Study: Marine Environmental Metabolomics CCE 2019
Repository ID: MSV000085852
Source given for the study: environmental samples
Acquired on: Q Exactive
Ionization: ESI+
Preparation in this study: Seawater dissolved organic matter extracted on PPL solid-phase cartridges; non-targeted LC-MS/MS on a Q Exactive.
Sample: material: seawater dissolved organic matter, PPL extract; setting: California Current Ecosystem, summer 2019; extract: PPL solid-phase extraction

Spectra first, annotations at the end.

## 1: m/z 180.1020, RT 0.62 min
84.0814 <1> C5H10N+ (C5H4O2 lost)
86.0970 <2>
107.0733 <1>
118.0584 <1>
120.0811 <1> C8H10N+ (C2H4O2 lost)
121.0652 <1> C8H9O+ (C2H5NO lost)
121.0889 <7>
129.1026 <1>
130.0864 <1> C6H12NO2+ (C4H2 lost)
134.0965 <5> C9H12N+ (CH2O2 lost)
148.0759 <3> C9H10NO+ (CH4O lost)
152.0705 <2> C8H10NO2+ (C2H4 lost)
152.1072 <1> C9H14NO+ (CO lost)
162.0553 <1>
162.0913 <15> C10H12NO+ (H2O lost)
162.1275 <3>
167.0563 <2>
180.1017 <100> C10H14NO2+ (precursor)
## 2: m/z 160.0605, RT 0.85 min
82.0293 <5> C4H4NO+ (C2H6O3 lost)
82.0657 <5> C5H8N+ (CH2O4 lost)
83.0497 <5> C5H7O+ (CH3NO3 lost)
84.0450 <9> C4H6NO+ (C2H4O3 lost)
86.0606 <12> C4H8NO+ (C2H2O3 lost)
96.0448 <6> C5H6NO+ (CH2O2 + H2O lost)
98.0605 <8> C5H8NO+ (CH2O3 lost)
100.0397 <51> C4H6NO2+ (C2H4O2 lost)
100.0761 <9>
101.0601 <28> C5H9O2+ (CHNO2 lost)
110.0603 <5>
113.9640 <7>
114.0553 <11> C5H8NO2+ (CH2O2 lost)
118.0501 <100> C4H8NO3+ (C2H2O lost)
128.0707 <10>
142.0499 <33> C6H8NO3+ (H2O lost)
142.0864 <9>
160.0605 <10> C6H10NO4+ (precursor)
## 3: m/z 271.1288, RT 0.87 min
83.0498 <4> C5H7O+
84.0814 <3> C5H10N+
111.0446 <3> C6H7O2+
124.0764 <3> C7H10NO+
128.0711 <4> C6H10NO2+
137.0602 <3> C8H9O2+
138.0552 <3> C7H8NO2+
152.0710 <3> C8H10NO2+
167.0824 <3> C8H11N2O2+
210.0999 <3> C10H14N2O3+•
211.1089 <4> C10H15N2O3+ (C2H4O2 lost)
225.0876 <11> C10H13N2O4+ (C2H6O lost)
225.1233 <18> C11H17N2O3+ (CH2O2 lost)
238.0949 <6> C11H14N2O4+•
253.0816 <5>
253.1184 <8> C12H17N2O4+ (H2O lost)
254.1038 <4> C12H16NO5+ (NH3 lost)
271.1300 <100> C12H19N2O5+ (precursor)
## 4: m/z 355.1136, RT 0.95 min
229.0996 <8>
247.1091 <10> C13H15N2O3+
248.0919 <5> C13H14NO4+
257.0921 <6> C14H13N2O3+ (CH6O5 lost)
273.0847 <6>
275.1019 <14>
291.0980 <22> C14H15N2O5+ (CH2O2 + H2O lost)
292.0824 <6> C14H14NO6+ (CH5NO2 lost)
293.1134 <8> C14H17N2O5+ (CH2O3 lost)
309.1082 <9> C14H17N2O6+ (CH2O2 lost)
319.0923 <23> C15H15N2O6+ (2 H2O lost)
320.0786 <6>
320.1153 <5>
337.1030 <90> C15H17N2O7+ (H2O lost)
337.1404 <13>
338.0833 <7>
338.1304 <8>
355.1136 <100> C15H19N2O8+ (precursor)
## 5: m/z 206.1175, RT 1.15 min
86.0607 <3> C4H8NO+
88.0763 <4> C4H10NO+
97.0653 <3> C6H9O+
98.0605 <2> C5H8NO+
99.0445 <9> C5H7O2+
112.0762 <3> C6H10NO+ (C6H6O lost)
113.0601 <2> C6H9O2+ (C6H7N lost)
118.0865 <3> C5H12NO2+ (C7H4 lost)
128.0710 <3> C6H10NO2+ (C6H6 lost)
132.1021 <4>
146.0815 <2>
156.0656 <2>
160.1118 <4> C11H14N+ (CH2O2 lost)
162.0912 <2> C10H12NO+ (C2H4O lost)
174.1124 <5>
178.0867 <2> C10H12NO2+ (C2H4 lost)
188.1071 <6> C12H14NO+ (H2O lost)
206.1178 <100> C12H16NO2+ (precursor)
## 6: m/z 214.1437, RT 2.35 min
88.0399 <4> C3H6NO2+
91.0547 <4> C7H7+
93.0704 <4> C7H9+
94.0656 <3> C6H8N+
95.0860 <3> C7H11+
105.0703 <4> C8H9+
119.0859 <21> C9H11+ (C2H9NO3 lost)
133.1014 <12>
136.1122 <32> C9H14N+ (C2H6O3 lost)
142.0864 <9> C7H12NO2+ (C4H8O lost)
154.0861 <4> C8H12NO2+ (C3H8O lost)
154.1227 <15> C9H16NO+ (C2H4O2 lost)
168.1018 <5> C9H14NO2+ (C2H6O lost)
178.1227 <7> C11H16NO+ (2 H2O lost)
196.0604 <7>
196.0964 <7>
196.1332 <32> C11H18NO2+ (H2O lost)
214.1437 <100> C11H20NO3+ (precursor)
## 7: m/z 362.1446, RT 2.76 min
156.0655 <55> C7H10NO3+
174.0769 <28> C7H12NO4+
175.0751 <25> C11H11O2+
216.0866 <39> C9H14NO5+
217.0857 <31> C13H13O3+
219.1014 <29> C13H15O3+
221.0803 <31>
235.0968 <40> C13H15O4+
263.0913 <77> C14H15O5+ (CH9NO4 lost)
281.1023 <99> C14H17O6+ (CH7NO3 lost)
291.0869 <35> C15H15O6+ (H9NO3 lost)
299.1124 <54> C14H19O7+ (CH5NO2 lost)
309.0975 <97> C15H17O7+ (2 H2O + NH3 lost)
309.1333 <28>
327.1073 <100> C15H19O8+ (H2O + NH3 lost)
327.1435 <24>
344.1147 <30>
345.1127 <31>
## 8: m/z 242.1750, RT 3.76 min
84.0814 <3>
85.0892 <6>
93.0704 <3>
107.0860 <4> C8H11+
133.1014 <3>
180.1748 <6> C12H22N+ (CH2O3 lost)
182.0808 <3>
192.0654 <3>
196.1697 <83> C12H22NO+ (CH2O2 lost)
210.0762 <12>
242.1751 <100> C13H24NO3+ (precursor)

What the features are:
1 (180.1020): Likely formula C10H13NO2 ([M+H]+, ion C10H14NO2+). (p = 0.89).
Chance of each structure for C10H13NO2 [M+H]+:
- fusaric acid, CCCCc1ccc(C(=O)O)nc1 10%
- 3-(5-ethyl-2-pyridinyl)propanoic acid, CCc1ccc(CCC(=O)O)nc1 4%
- none of these 86%
2 (160.0605): Ion formula C6H10NO4+; adduct and structure open.
3 (271.1288): Likely formula C12H18N2O5 ([M+H]+, ion C12H19N2O5+).
4 (355.1136): Likely formula C15H18N2O8 ([M+H]+, ion C15H19N2O8+).
5 (206.1175): Ion formula C12H16NO2+; adduct and structure open.
6 (214.1437): Ion formula C11H20NO3+; adduct and structure open. (p = 1.00)
7 (362.1446): Ion formula C15H24NO9+; adduct and structure open. (p = 0.99)
8 (242.1750): Likely formula C13H23NO3 ([M+H]+, ion C13H24NO3+).
